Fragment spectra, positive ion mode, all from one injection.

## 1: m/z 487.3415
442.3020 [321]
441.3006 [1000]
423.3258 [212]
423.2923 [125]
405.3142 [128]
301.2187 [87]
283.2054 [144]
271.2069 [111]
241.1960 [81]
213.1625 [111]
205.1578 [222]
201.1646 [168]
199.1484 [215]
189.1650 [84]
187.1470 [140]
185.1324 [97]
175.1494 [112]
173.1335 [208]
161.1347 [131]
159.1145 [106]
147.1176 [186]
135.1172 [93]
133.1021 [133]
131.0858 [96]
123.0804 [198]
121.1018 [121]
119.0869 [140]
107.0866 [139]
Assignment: Ion formula C30H47O5+; adduct and structure open. Estimated probability 0.98. Eluted at 337 s.
Possible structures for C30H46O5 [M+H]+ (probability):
CC1CCC2(C(=O)O)CCC3(C)C(=CCC4C5(C)CCC(=O)C(C)(CO)C5CCC43C)C2C1(C)O, p=22%
none of these, p=78%
Peaks:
107.0866: C8H11+
121.1018: C9H13+
123.0804: C8H11O+
131.0858: C10H11+
133.1021: C10H13+
135.1172: C10H15+
147.1176: C11H15+
173.1335: C13H17+
185.1324: C14H17+
187.1470: C14H19+
189.1650: C14H21+
199.1484: C15H19+
201.1646: C15H21+
205.1578: C14H21O+
213.1625: C16H21+
241.1960: C18H25+
271.2069: C19H27O+
283.2054: C20H27O+
405.3142: C29H41O+ (CH6O4 lost)
423.3258: C29H43O2+ (CH2O2 + H2O lost)
441.3006: C28H41O4+ (C2H6O lost)

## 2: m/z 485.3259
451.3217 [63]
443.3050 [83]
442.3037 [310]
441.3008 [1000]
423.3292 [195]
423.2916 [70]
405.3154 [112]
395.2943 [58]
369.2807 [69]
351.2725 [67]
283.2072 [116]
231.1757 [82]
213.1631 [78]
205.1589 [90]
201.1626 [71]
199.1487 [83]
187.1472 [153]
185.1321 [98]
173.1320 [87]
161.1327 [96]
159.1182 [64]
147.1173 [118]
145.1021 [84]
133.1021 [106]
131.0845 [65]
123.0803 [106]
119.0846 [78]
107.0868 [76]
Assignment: Ion formula C30H45O5+; adduct and structure open. Estimated probability 0.98. Eluted at 335 s.
Possible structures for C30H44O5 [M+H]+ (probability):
CC1(C(=O)O)CCC2(C)CCC3(C)C(=CC(=O)C4C5(C)CCC(=O)OC(C)(C)C5CCC43C)C2C1, p=9%
CC1(C(=O)O)CCC2(C)CCC3(C)C(CC(=O)C4C5(C)C=C(O)C(=O)C(C)(C)C5CCC43C)C2C1, p=5%
none of these, p=86%
Peaks:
119.0846: C9H11+
123.0803: C8H11O+
131.0845: C10H11+
133.1021: C10H13+
145.1021: C11H13+
147.1173: C11H15+
161.1327: C12H17+
173.1320: C13H17+
185.1321: C14H17+
187.1472: C14H19+
199.1487: C15H19+
201.1626: C15H21+
205.1589: C14H21O+
213.1631: C16H21+
231.1757: C16H23O+
283.2072: C20H27O+
369.2807: C25H37O2+
395.2943: C27H39O2+ (C3H6O3 lost)
405.3154: C29H41O+ (CH4O4 lost)
423.2916: C28H39O3+ (C2H6O2 lost)
441.3008: C28H41O4+ (C2H4O lost)

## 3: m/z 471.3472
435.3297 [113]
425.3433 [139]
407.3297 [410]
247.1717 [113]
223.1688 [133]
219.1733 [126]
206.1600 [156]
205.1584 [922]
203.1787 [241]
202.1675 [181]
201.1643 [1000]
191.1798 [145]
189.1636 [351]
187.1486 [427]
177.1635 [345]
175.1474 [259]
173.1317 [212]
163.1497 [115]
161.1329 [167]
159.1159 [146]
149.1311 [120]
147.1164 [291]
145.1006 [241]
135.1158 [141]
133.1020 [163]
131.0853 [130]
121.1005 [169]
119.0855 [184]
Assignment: Ion formula C30H47O4+; adduct and structure open. Likely class: Prenol lipids. Estimated probability 1.00. Eluted at 348 s.
Possible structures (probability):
euscaphic acid, CC1CCC2(C(=O)O)CCC3(C)C(=CCC4C5(C)CC(O)C(O)C(C)(C)C5CCC43C)C2C1(C)O as [M+H-H2O]+, p=30%
Goreishic acid I, CC1=C2C3=CCC4C5(C)CC(O)C(O)C(C)(C)C5CCC4(C)C3(C)CCC2(C(=O)O)CCC1C as [M+H]+, p=4%
3-Oxopomolic acid, CC1CCC2(C(=O)O)CCC3(C)C(=CCC4C5(C)CCC(=O)C(C)(C)C5CCC43C)C2C1(C)O as [M+H]+, p=3%
none of these, p=63%
Peaks:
119.0855: C9H11+
121.1005: C9H13+
131.0853: C10H11+
133.1020: C10H13+
135.1158: C10H15+
145.1006: C11H13+
147.1164: C11H15+
159.1159: C12H15+
161.1329: C12H17+
173.1317: C13H17+
175.1474: C13H19+
177.1635: C13H21+
187.1486: C14H19+
189.1636: C14H21+
191.1798: C14H23+
201.1643: C15H21+
203.1787: C15H23+
205.1584: C14H21O+
219.1733: C15H23O+
223.1688: C14H23O2+
407.3297: C29H43O+ (CH2O2 + H2O lost)
425.3433: C29H45O2+ (CH2O2 lost)

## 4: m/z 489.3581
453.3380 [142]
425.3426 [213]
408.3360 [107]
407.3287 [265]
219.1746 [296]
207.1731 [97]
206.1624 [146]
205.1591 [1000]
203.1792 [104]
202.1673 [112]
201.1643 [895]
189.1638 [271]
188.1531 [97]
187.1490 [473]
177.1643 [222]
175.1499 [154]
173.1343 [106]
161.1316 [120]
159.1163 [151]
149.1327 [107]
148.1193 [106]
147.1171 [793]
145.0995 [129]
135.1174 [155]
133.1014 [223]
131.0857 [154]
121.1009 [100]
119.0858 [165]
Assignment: [M+H]+, C30H48O5, CC1CCC2(C(=O)O)CCC3(C)C(=CCC4C5(C)CC(O)C(O)C(C)(C)C5CCC43C)C2C1(C)O, euscaphic acid [level 2] Ambiguous: arjunic acid (CC1(C)CCC2(C(=O)O)CCC3(C)C(=CCC4C5(C)CC(O)C(O)C(C)(C)C5CCC43C)C2C1O) fits too. Eluted at 348 s.
Peaks:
119.0858: C9H11+
121.1009: C9H13+
131.0857: C10H11+
133.1014: C10H13+
135.1174: C10H15+
147.1171: C11H15+
149.1327: C11H17+
159.1163: C12H15+
161.1316: C12H17+
177.1643: C13H21+
187.1490: C14H19+
189.1638: C14H21+
201.1643: C15H21+
205.1591: C14H21O+
207.1731: C14H23O+
219.1746: C15H23O+
407.3287: C29H43O+ (CH6O4 lost)
408.3360: C29H44O+•
425.3426: C29H45O2+ (CH2O2 + H2O lost)
453.3380: C30H45O3+ (2 H2O lost)

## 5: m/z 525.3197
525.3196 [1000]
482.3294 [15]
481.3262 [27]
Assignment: Ion formula C30H46NaO6+; adduct and structure open. Estimated probability 0.94. Eluted at 314 s.
Peaks:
481.3262: C29H46NaO4+ (CO2 lost)
525.3196: C30H46NaO6+ (precursor)

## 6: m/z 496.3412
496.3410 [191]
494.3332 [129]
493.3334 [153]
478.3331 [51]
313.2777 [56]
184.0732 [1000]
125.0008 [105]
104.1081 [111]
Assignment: LPC 16:0, C24H50NO7P, [M+H]+; lysophosphatidylcholine by its class-specific fragments. Eluted at 392 s.
Peaks:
125.0008: C2H6O4P+
184.0732: C5H15NO4P+
496.3410: C24H51NO7P+ (precursor)

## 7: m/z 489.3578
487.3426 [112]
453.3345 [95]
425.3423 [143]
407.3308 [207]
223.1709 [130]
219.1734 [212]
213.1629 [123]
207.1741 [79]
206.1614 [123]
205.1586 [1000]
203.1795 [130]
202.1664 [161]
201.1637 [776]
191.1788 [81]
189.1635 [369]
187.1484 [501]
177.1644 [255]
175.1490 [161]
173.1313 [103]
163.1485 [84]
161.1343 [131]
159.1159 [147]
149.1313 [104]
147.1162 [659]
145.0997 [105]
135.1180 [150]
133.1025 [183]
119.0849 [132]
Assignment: Level 3: C30H48O5 | [M+H]+ | euscaphic acid or isomer | C1CC2(C(=O)O)CCC3(C)C(=CCC4C5(C)CC(O)C(O)C(C)(C)C5CCC43C)C2C(C)(O)C1C Alternative with the same formula: arjunic acid (CC1(C)CCC2(C(=O)O)CCC3(C)C(=CCC4C5(C)CC(O)C(O)C(C)(C)C5CCC43C)C2C1O). (Lipids and lipid-like molecules / Prenol lipids). Eluted at 350 s.
Peaks:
119.0849: C9H11+
147.1162: C11H15+
149.1313: C11H17+
159.1159: C12H15+
173.1313: C13H17+
175.1490: C13H19+
177.1644: C13H21+
187.1484: C14H19+
189.1635: C14H21+
191.1788: C14H23+
201.1637: C15H21+
205.1586: C14H21O+
207.1741: C14H23O+
213.1629: C16H21+
219.1734: C15H23O+
407.3308: C29H43O+ (CH6O4 lost)
425.3423: C29H45O2+ (CH2O2 + H2O lost)

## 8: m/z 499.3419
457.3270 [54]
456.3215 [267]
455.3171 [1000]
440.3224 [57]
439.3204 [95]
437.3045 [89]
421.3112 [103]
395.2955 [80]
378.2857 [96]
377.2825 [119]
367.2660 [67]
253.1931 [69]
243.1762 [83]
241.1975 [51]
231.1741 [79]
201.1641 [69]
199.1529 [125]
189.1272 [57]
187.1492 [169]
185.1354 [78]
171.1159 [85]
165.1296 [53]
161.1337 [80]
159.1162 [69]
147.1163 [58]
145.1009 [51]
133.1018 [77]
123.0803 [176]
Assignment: Ion formula C31H47O5+; adduct and structure open. Estimated probability 0.94. Eluted at 405 s.
Peaks:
123.0803: C8H11O+
133.1018: C10H13+
145.1009: C11H13+
147.1163: C11H15+
159.1162: C12H15+
171.1159: C13H15+
187.1492: C14H19+
189.1272: C13H17O+
201.1641: C15H21+
231.1741: C16H23O+
377.2825: C27H37O+
395.2955: C27H39O2+
421.3112: C29H41O2+ (C2H6O3 lost)
437.3045: C29H41O3+ (C2H6O2 lost)
439.3204: C29H43O3+ (C2H4O2 lost)
455.3171: C29H43O4+ (C2H4O lost)

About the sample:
Source given for the study: food metagenome
MS platform: maXis
Run details: material: food; method: C18 reverse phase, positive ESI, maXis Impact HD; latitude and longitude as deposited: 33.07 N, 116.59 W; time: day 0 of fermentation; strain: apple variety Ribston Pippen
Project: GFOP - Food - Plate1-26;28
